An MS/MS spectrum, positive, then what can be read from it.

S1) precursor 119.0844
119.0835 : 9999 [C9H11+ precursor];
117.0707 : 429;
91.0528 : 3359 [C7H7+ (loss of C2H4)]
Interpretation: Ion formula C9H11+; adduct and structure open. Observed at 1.6 min.
Ranked candidates for C9H12O [M+H-H2O]+: 2-Phenyl-2-propanol, CC(C)(O)c1ccccc1 22%; other 78%

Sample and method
Species: Homo sapiens
Instrument: maXis
Study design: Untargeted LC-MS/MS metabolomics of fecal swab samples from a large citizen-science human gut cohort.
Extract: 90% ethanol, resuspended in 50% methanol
Material: feces
Clinical group: unhealthy (not otherwise specified)
Title: AmericanGut3K dataset
